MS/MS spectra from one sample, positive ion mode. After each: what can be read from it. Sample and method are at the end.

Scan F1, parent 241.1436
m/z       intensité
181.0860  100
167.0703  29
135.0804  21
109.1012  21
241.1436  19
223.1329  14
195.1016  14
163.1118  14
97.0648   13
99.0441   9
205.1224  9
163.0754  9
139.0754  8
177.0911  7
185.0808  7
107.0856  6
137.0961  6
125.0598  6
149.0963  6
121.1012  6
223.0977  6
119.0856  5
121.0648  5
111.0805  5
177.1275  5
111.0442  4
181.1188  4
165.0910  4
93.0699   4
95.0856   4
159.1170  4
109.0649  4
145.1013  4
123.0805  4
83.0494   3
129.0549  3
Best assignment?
Ion C13H21O4+, likely [M+H]+ of C13H20O4; structure open. (p = 0.97). Elutes at 4.9 min.
Peaks:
241.1436 C13H21O4+ (precursor)
223.1329 C13H19O3+ (H2O lost)
205.1224 C13H17O2+ (2 H2O lost)
195.1016 C11H15O3+ (C2H6O lost)
185.0808 C9H13O4+ (C4H8 lost)
181.0860 C10H13O3+ (C3H8O lost)
177.1275 C12H17O+ (CH2O2 + H2O lost)
177.0911 C11H13O2+ (C2H8O2 lost)
167.0703 C9H11O3+ (C4H10O lost)
165.0910 C10H13O2+ (C3H8O2 lost)
163.1118 C11H15O+ (C2H6O3 lost)
163.0754 C10H11O2+ (C3H10O2 lost)
159.1170 C12H15+ (CH6O4 lost)
149.0963 C10H13O+ (C3H8O3 lost)
139.0754 C8H11O2+
137.0961 C9H13O+
135.0804 C9H11O+
125.0598 C7H9O2+
121.1012 C9H13+
121.0648 C8H9O+
119.0856 C9H11+
111.0805 C7H11O+
111.0442 C6H7O2+
109.1012 C8H13+
109.0649 C7H9O+
107.0856 C8H11+
99.0441 C5H7O2+
97.0648 C6H9O+
95.0856 C7H11+
93.0699 C7H9+

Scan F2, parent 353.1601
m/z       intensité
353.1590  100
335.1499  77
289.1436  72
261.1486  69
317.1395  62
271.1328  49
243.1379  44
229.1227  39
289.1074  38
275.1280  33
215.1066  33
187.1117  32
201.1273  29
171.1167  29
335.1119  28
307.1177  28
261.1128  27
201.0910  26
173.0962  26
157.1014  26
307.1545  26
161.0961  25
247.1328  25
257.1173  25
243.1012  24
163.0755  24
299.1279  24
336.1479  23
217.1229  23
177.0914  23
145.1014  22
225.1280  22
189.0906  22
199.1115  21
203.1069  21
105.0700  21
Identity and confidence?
Ion C18H25O7+, likely [M+H]+ of C18H24O7; structure open. (p = 0.91). Elutes at 5.0 min.
Peaks:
353.1590 C18H25O7+ (precursor)
335.1499 C18H23O6+ (H2O lost)
317.1395 C18H21O5+ (2 H2O lost)
307.1545 C17H23O5+ (CH2O2 lost)
307.1177 C16H19O6+ (C2H6O lost)
299.1279 C18H19O4+ (3 H2O lost)
289.1436 C17H21O4+ (CH2O2 + H2O lost)
289.1074 C16H17O5+ (C2H8O2 lost)
275.1280 C16H19O4+ (C2H6O3 lost)
271.1328 C17H19O3+ (CH6O4 lost)
261.1486 C16H21O3+ (C2H4O4 lost)
261.1128 C15H17O4+ (C3H8O3 lost)
257.1173 C16H17O3+ (C2H8O4 lost)
247.1328 C15H19O3+
243.1379 C16H19O2+
243.1012 C15H15O3+
229.1227 C15H17O2+
225.1280 C16H17O+
217.1229 C14H17O2+
215.1066 C14H15O2+
203.1069 C13H15O2+
201.1273 C14H17O+
201.0910 C13H13O2+
199.1115 C14H15O+
189.0906 C12H13O2+
187.1117 C13H15O+
177.0914 C11H13O2+
173.0962 C12H13O+
171.1167 C13H15+
163.0755 C10H11O2+
161.0961 C11H13O+
157.1014 C12H13+
145.1014 C11H13+
105.0700 C8H9+
Possible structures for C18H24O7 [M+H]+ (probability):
CC(O)C1OC(=O)CC2C1CC1OC(=O)C3(C)C(O)C4OC4C2(C)C13 (in silico), p=7%
CC(O)c1oc(=O)cc2c1CC1OCC3(C)C(O)C(O)C(O)C2(C)C13 (in silico), p=3%
none of these, p=90%

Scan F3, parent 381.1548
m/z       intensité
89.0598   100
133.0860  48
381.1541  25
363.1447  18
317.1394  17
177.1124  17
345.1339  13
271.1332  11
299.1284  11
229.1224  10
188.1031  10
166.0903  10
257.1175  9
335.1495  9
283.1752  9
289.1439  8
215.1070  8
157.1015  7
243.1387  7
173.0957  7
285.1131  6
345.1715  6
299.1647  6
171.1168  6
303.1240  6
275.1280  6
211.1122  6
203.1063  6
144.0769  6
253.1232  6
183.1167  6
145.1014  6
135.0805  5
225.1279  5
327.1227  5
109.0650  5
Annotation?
Ion C19H25O8+, likely [M+H]+ of C19H24O8; structure open. (p = 0.99). Elutes at 5.0 min.
Peaks:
381.1541 C19H25O8+ (precursor)
363.1447 C19H23O7+ (H2O lost)
345.1339 C19H21O6+ (2 H2O lost)
335.1495 C18H23O6+ (CH2O2 lost)
327.1227 C19H19O5+ (3 H2O lost)
317.1394 C18H21O5+ (CH2O2 + H2O lost)
299.1284 C18H19O4+ (CH6O4 lost)
289.1439 C17H21O4+ (C2H4O4 lost)
285.1131 C17H17O4+ (C2H8O4 lost)
275.1280 C16H19O4+
271.1332 C17H19O3+
257.1175 C16H17O3+
253.1232 C17H17O2+
243.1387 C16H19O2+
229.1224 C15H17O2+
225.1279 C16H17O+
215.1070 C14H15O2+
211.1122 C15H15O+
203.1063 C13H15O2+
183.1167 C14H15+
177.1124 C8H17O4+
173.0957 C12H13O+
171.1168 C13H15+
157.1015 C12H13+
145.1014 C11H13+
135.0805 C9H11O+
133.0860 C6H13O3+
109.0650 C7H9O+
89.0598 C4H9O2+

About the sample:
Source given for the study: environmental samples
Acquired on: Q Exactive
Run details: material: seawater dissolved organic matter extract; extract: PPL solid-phase extraction, methanol eluate; setting: dark incubation experiment; time: initial
Data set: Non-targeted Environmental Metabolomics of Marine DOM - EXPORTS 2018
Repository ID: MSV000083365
